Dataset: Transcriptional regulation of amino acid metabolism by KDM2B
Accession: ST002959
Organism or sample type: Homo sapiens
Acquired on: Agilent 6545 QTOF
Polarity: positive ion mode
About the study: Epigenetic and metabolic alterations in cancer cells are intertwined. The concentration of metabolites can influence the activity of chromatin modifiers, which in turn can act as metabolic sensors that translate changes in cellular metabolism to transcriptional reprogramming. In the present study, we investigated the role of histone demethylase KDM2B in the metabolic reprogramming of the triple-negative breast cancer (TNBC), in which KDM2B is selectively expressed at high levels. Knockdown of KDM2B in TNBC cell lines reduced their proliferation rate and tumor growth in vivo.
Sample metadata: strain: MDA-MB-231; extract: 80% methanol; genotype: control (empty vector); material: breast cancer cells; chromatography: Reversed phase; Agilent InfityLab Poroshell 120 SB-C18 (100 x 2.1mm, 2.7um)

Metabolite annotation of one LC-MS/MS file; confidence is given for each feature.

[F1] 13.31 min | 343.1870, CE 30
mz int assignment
55.0552 42 C4H7+
57.0709 100 C4H9+
59.0498 14 C3H7O+
69.0702 8 C5H9+
71.9282 7
81.0700 8 C6H9+
83.0863 40 C6H11+
89.0605 28 C4H9O2+
97.0654 17 C6H9O+
98.9844 50 H4O4P+
100.1131 9
101.0969 61 C6H13O+
109.1004 7
111.0444 7 C6H7O2+
115.0765 10 C6H11O2+
121.1011 7 C9H13+
123.0804 7 C8H11O+
124.9999 16 C2H6O4P+
133.0866 20 C6H13O3+
139.0755 11 C8H11O2+
143.0101 63 C2H8O5P+
187.0377 11 C4H12O6P+
199.0743 14 C6H16O5P+
243.0982 23
300.9929 6
Call: Ion C14H32O7P+, likely [M+H]+ of C14H31O7P; structure open. Likely class: Organic phosphoric acids and derivatives. Estimated probability 0.94.
Ranked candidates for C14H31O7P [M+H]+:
- bis(2-butoxyethyl) 2-hydroxyethyl phosphate, CCCCOCCOP(=O)(OCCO)OCCOCCCC, p=0.30
- CCCCOCCOCCOP(=O)(O)OCCOCCCC (in silico), p=0.11
- none of these, p=0.59

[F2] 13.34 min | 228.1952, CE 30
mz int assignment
55.0551 14 C4H7+
57.0709 8 C4H9+
67.0552 23 C5H7+
69.0706 26 C5H9+
71.0499 9 C4H7O+
73.0403 16
81.0706 41 C6H9+
83.0861 53 C6H11+
85.0653 13 C5H9O+
93.0706 11 C7H9+
95.0862 100 C7H11+
97.1017 36 C7H13+
99.0808 8 C6H11O+
105.0706 5 C8H9+
107.0856 14 C8H11+
109.1013 78 C8H13+
111.0806 16 C7H11O+
115.0753 5 C6H11O2+
119.0863 12 C9H11+
121.1021 11 C9H13+
123.1175 13 C9H15+
125.0967 9 C8H13O+
127.0759 5 C7H11O2+
133.1007 22 C10H13+ (loss of C3H13NO2)
135.1176 10 C10H15+ (loss of C3H11NO2)
137.0962 11
139.1113 4 C9H15O+ (loss of C4H11NO)
147.1181 12 C11H15+ (loss of C2H11NO2)
149.1315 14
151.1487 20 C11H19+ (loss of C2H7NO2)
170.1914 5 C11H24N+ (loss of C2H2O2)
175.1488 62 C13H19+ (loss of 2 H2O + NH3)
181.1792 7
193.1590 23 C13H21O+ (loss of H2O + NH3)
210.1856 7 C13H24NO+ (loss of H2O)
211.1688 6
Call: Composition C13H26NO2+; not identified further. Likely class: Fatty Acyls. Estimated probability 1.00.

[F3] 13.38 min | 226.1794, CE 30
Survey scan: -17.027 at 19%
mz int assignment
55.0552 5 C4H7+
57.0706 10 C4H9+
67.0549 10 C5H7+
69.0708 15 C5H9+
71.0863 8 C5H11+
73.0402 9
81.0708 33 C6H9+
83.0864 27 C6H11+
85.0653 7 C5H9O+
86.0607 5 C4H8NO+
93.0700 11 C7H9+
95.0864 26 C7H11+
97.1021 24 C7H13+
100.0760 8 C5H10NO+
107.0861 23 C8H11+
109.1017 12 C8H13+
110.0972 4 C7H12N+
111.0810 10 C7H11O+
114.0911 7 C6H12NO+
121.1011 22 C9H13+
123.1167 7 C9H15+
124.1125 8 C8H14N+
125.0967 6 C8H13O+
131.0853 6 C10H11+ (loss of C3H13NO2)
135.1161 8
137.0965 4 C9H13O+ (loss of C4H11NO)
139.1113 4 C9H15O+ (loss of C4H9NO)
149.1320 9
163.1486 54 C12H19+ (loss of CH5NO2)
173.1337 12 C13H17+ (loss of 2 H2O + NH3)
180.1751 85 C12H22N+ (loss of CH2O2)
181.1584 25 C12H21O+ (loss of CH3NO)
198.1848 19
208.1686 11
209.1547 6 C13H21O2+ (loss of NH3)
226.1798 100 precursor
Call: Composition C13H24NO2+; not identified further. Estimated probability 1.00.
Ranked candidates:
- 13-amino-13-oxotridecanoic acid, NC(=O)CCCCCCCCCCCC(=O)O as [M+H-H2O]+ (in silico), p=0.09
- azacyclotetradecane-2,14-dione, O=C1CCCCCCCCCCCC(=O)N1 as [M+H]+, p=0.03
- 12-(methylamino)-12-oxododecanoic acid, CNC(=O)CCCCCCCCCCC(=O)O as [M+H-H2O]+, p=0.03
- none of these, p=0.85

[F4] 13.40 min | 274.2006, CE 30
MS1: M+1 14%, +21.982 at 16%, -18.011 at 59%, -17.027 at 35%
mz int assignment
54.9248 25
57.0709 85 C4H9+
69.0707 27 C5H9+
69.8808 91
83.0862 42 C6H11+
95.0863 39 C7H11+
97.0654 39 C6H9O+
101.0603 43 C5H9O2+
109.1014 36 C8H13+
111.0799 65 C7H11O+
113.0603 29 C6H9O2+
121.1011 47 C9H13+
123.0804 41 C8H11O+
135.1176 38 C10H15+
161.1336 55 C12H17+
163.1485 67 C12H19+
179.1426 74
181.1584 100 C12H21O+ (loss of C2H7NO3)
197.1543 67 C12H21O2+ (loss of C2H7NO2)
215.1654 69 C12H23O3+ (loss of C2H5NO)
Call: Composition C14H28NO4+; not identified further. Estimated probability 1.00.

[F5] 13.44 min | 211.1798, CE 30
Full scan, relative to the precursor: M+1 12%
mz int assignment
61.0406 5
73.0403 24 C2H5N2O+
81.0707 6 C6H9+
83.0862 6 C6H11+
84.0813 5 C5H10N+
95.0863 34 C7H11+
109.1014 36 C8H13+
127.0867 10 C6H11N2O+ (loss of C6H12)
141.1024 4 C7H13N2O+ (loss of C5H10)
151.1490 100 C11H19+ (loss of CH4N2O)
152.1515 5
168.1752 31 C11H22N+ (loss of HNCO)
211.1804 81 precursor
Call: Composition C12H23N2O+; not identified further. Estimated probability 0.97.

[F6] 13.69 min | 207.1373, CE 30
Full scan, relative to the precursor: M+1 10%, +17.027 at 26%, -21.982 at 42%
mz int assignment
57.0707 46 C4H9+
58.0660 3
59.0498 3 C3H7O+
67.0552 2 C5H7+
73.0651 6 C4H9O+
85.0656 10 C5H9O+
95.0494 4 C6H7O+
105.0706 2 C8H9+
107.0492 3 C7H7O+
114.9560 3
116.0533 6
117.9801 2
119.0853 3 C9H11+ (loss of C4H8O2)
121.0645 5 C8H9O+ (loss of C5H10O)
123.0804 7 C8H11O+ (loss of C5H8O)
133.0647 3 C9H9O+ (loss of C4H10O)
135.0804 14 C9H11O+ (loss of C4H8O)
137.0965 2 C9H13O+ (loss of C4H6O)
143.9591 3
145.9670 3
146.9673 3
149.0960 23 C10H13O+ (loss of C3H6O)
151.0754 21 C9H11O2+ (loss of C4H8)
159.9452 2
160.9456 2
161.0949 11
163.1109 6
165.0910 9 C10H13O2+ (loss of C3H6)
177.9569 4
178.9563 4
179.1062 5
189.1269 8
190.0330 4
191.9708 4
192.9713 4
207.1382 100 precursor
Call: Ion C13H19O2+, likely [M+H]+ of C13H18O2; structure open. Estimated probability 0.92.

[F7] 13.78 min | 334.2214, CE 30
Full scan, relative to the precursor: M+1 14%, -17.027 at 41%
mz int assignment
55.0552 9 C4H7+
57.0709 8 C4H9+
69.0707 12 C5H9+
74.0971 8
81.0707 9 C6H9+
83.0862 16 C6H11+
88.0763 13
95.0863 16 C7H11+
97.0654 17 C6H9O+
99.0443 9 C5H7O2+
101.0602 57 C5H9O2+
109.1014 7 C8H13+
111.0444 91 C6H7O2+
113.0603 6 C6H9O2+
115.0753 15 C6H11O2+
119.0853 7 C9H11+
121.0291 6 C7H5O2+
123.0817 6 C8H11O+
129.0550 100 C6H9O3+
135.1175 30 C10H15+
137.0965 14 C9H13O+
143.0704 14 C7H11O3+
147.0654 25 C6H11O4+
153.1277 77 C10H17O+
171.1379 42 C10H19O2+
189.1121 15 C9H17O4+
201.1118 25
203.1286 24 C10H19O4+
235.1250 6
281.1771 19
283.2635 10
299.0657 12
Call: Ion C16H32NO6+, likely [M+NH4]+ of C16H28O6; structure open. Estimated probability 0.99.
Ranked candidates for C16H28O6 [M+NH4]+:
- O=C(O)CCCCCCCCCOC(=O)CCCCC(=O)O (in silico), p=0.13
- none of these, p=0.87

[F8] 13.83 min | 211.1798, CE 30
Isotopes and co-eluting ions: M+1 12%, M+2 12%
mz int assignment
57.0709 5 C4H9+
58.0660 2 C3H8N+
61.0406 2
69.0706 6 C5H9+
70.0657 3 C4H8N+
71.0499 2 C4H7O+
73.0403 16 C2H5N2O+
81.0707 9 C6H9+
83.0862 6 C6H11+
84.0813 2 C5H10N+
87.0559 2 C3H7N2O+
93.0708 2 C7H9+
95.0862 24 C7H11+
97.1017 2 C7H13+
98.0969 6 C6H12N+
105.0338 2 C7H5O+
107.0859 2 C8H11+
109.1013 13 C8H13+
113.0717 4 C5H9N2O+ (loss of C7H14)
123.0804 2 C8H11O+ (loss of C4H12N2)
127.0868 3 C6H11N2O+ (loss of C6H12)
135.1176 2 C10H15+ (loss of C2H8N2O)
141.1025 9 C7H13N2O+ (loss of C5H10)
151.1488 24 C11H19+ (loss of CH4N2O)
155.1188 4 C8H15N2O+ (loss of C4H8)
165.0908 2
168.1752 45 C11H22N+ (loss of HNCO)
169.1789 2
175.1490 3
193.1213 2
211.1804 100 precursor
Call: Composition C12H23N2O+; not identified further. Estimated probability 0.97.

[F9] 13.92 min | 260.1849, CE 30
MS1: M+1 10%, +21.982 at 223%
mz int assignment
55.0552 12 C4H7+
57.0705 24 C4H9+
69.0708 50 C5H9+
73.0651 8 C4H9O+
81.0707 17 C6H9+
83.0862 43 C6H11+
88.0763 17 C4H10NO+
93.0708 8 C7H9+
94.0743 6
95.0864 65 C7H11+
97.1017 17 C7H13+
99.0808 12 C6H11O+
101.0602 33 C5H9O2+
106.0861 23 C4H12NO2+
109.1015 40 C8H13+
113.0603 9 C6H9O2+
121.1011 11 C9H13+
121.9141 8
122.9626 7
123.1180 12 C9H15+
129.0552 7 C6H9O3+
137.0965 7 C9H13O+
151.1488 100 C11H19+
159.0796 7
161.1316 7
195.1377 9 C12H19O2+ (loss of CH7NO2)
197.1516 10
199.1676 7
200.9848 7
241.1968 9
242.1947 18
Call: Composition C13H26NO4+; not identified further. Estimated probability 0.99.

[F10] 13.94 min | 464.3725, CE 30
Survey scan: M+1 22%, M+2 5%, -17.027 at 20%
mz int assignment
57.0709 36 C4H9+
58.0660 27
59.0502 18 C3H7O+
67.9435 16
69.0707 21 C5H9+
71.0862 100 C5H11+
74.0971 18
83.0503 53 C5H7O+
85.1018 64 C6H13+
88.0763 17
89.0605 54
97.0654 22 C6H9O+
115.0765 22 C6H11O2+
149.0233 71 C8H5O3+
211.0117 20
Call: Composition C28H50NO4+; not identified further. Estimated probability 1.00.

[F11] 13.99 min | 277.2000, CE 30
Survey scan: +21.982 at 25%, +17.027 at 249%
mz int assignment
57.0705 4 C4H9+
171.1387 100 C10H19O2+
172.1408 5
235.1700 4
Call: Ion C14H29O5+, likely [M+H]+ of C14H28O5; structure open. Likely class: Fatty Acyls. Estimated probability 1.00.
Ranked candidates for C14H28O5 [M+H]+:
- 2-[2-(2-hydroxyethoxy)ethoxy]ethyl octanoate, CCCCCCCC(=O)OCCOCCOCCO, p=0.46
- none of these, p=0.54

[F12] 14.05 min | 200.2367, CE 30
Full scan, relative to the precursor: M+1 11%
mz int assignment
55.0552 1 C4H7+
57.0705 6 C4H9+
69.0708 2 C5H9+
71.0864 3 C5H11+
72.0452 1
73.0403 3
74.0972 8
75.1005 1
81.0707 1
83.0863 2 C6H11+
85.1019 2 C6H13+
95.0863 2
100.0762 3
101.0796 1
108.9600 1
109.1014 1
111.1177 1
114.0553 1
123.1167 1
127.9568 1
145.9670 1
154.9650 1
182.1901 2
200.2382 100 precursor
Call: Composition C13H30N+; not identified further. Estimated probability 1.00.

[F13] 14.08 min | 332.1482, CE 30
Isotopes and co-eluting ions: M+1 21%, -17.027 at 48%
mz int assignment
58.0660 5
149.0595 100 C9H9O2+ (*CCOC(=O)c1ccccc1)
150.0642 5
Call: Diethylene glycol dibenzoate, O=C(OCCOCCOC(=O)c1ccccc1)c1ccccc1; C18H18O5, [M+NH4]+. No standard was run. Likely class: Benzene and substituted derivatives. Estimated probability 0.96.
Ranked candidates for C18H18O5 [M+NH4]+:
- Diethylene glycol dibenzoate, O=C(OCCOCCOC(=O)c1ccccc1)c1ccccc1, p=0.96
- none of these, p=0.04

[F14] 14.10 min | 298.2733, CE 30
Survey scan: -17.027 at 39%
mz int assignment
58.0660 100 C3H8N+
240.2326 9 C15H30NO+ (loss of C3H6O)
Call: Composition C18H36NO2+; not identified further. Estimated probability 1.00.

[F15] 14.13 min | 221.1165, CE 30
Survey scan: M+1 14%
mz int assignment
57.0706 11 C4H9+
69.0707 1 C5H9+
83.0862 2 C6H11+
85.0289 1 C4H5O2+
95.0863 1 C7H11+
107.0859 1 C8H11+
111.0444 2 C6H7O2+
125.0596 4 C7H9O2+ (loss of C6H8O)
133.1013 3 C10H13+ (loss of C3H4O3)
135.0804 2 C9H11O+ (loss of C4H6O2)
137.0600 20 C8H9O2+ (loss of C5H8O)
147.1178 2 C11H15+ (loss of C2H2O3)
151.1119 6 C10H15O+ (loss of C3H2O2)
161.0967 3 C11H13O+ (loss of C2H4O2)
163.0754 2 C10H11O2+ (loss of C3H6O)
165.0546 27 C9H9O3+ (loss of C4H8)
175.1116 5 C12H15O+ (loss of CH2O2)
177.1267 1
179.1062 1
193.1213 23
194.1256 1
221.1174 100 precursor
Call: Composition C13H17O3+; not identified further. Estimated probability 1.00.

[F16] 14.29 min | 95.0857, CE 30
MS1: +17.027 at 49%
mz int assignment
55.0552 13 C4H7+ (loss of C3H4)
67.0551 82 C5H7+ (loss of C2H4)
68.0504 12
69.9363 50
70.0412 8
93.0708 10
95.0863 100 precursor
Call: Composition C7H11+; not identified further. Estimated probability 0.99.

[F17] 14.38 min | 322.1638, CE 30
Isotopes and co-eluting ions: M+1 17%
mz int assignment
69.0707 9 C5H9+
70.0818 7
81.0707 8 C6H9+
93.0699 5 C7H9+
95.0863 7 C7H11+
97.1017 7 C7H13+
120.0445 12 C7H6NO+
121.1011 9 C9H13+
122.0598 6 C7H8NO+
138.0549 15 C7H8NO2+
139.1115 21 C9H15O+
166.0505 100 C8H8NO3+
Call: Composition C17H24NO5+; not identified further. Estimated probability 0.94.

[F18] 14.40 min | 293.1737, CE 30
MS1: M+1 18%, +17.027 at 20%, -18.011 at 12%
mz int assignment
57.0710 27 C4H9+
69.9990 8
87.0082 22 C3H3O3+
109.1014 5 C8H13+
149.0232 14 C8H5O3+
163.1112 8
191.1055 14
209.1174 12 C12H17O3+ (loss of C5H8O)
219.1748 100 C15H23O+ (loss of C2H2O3)
220.1789 9
237.1137 45 C13H17O4+ (loss of C4H8)
247.1713 5
250.1877 5
265.1778 20
293.1747 43 precursor
Call: Ion C17H25O4+, likely [M+H]+ of C17H24O4; structure open. Estimated probability 0.93.
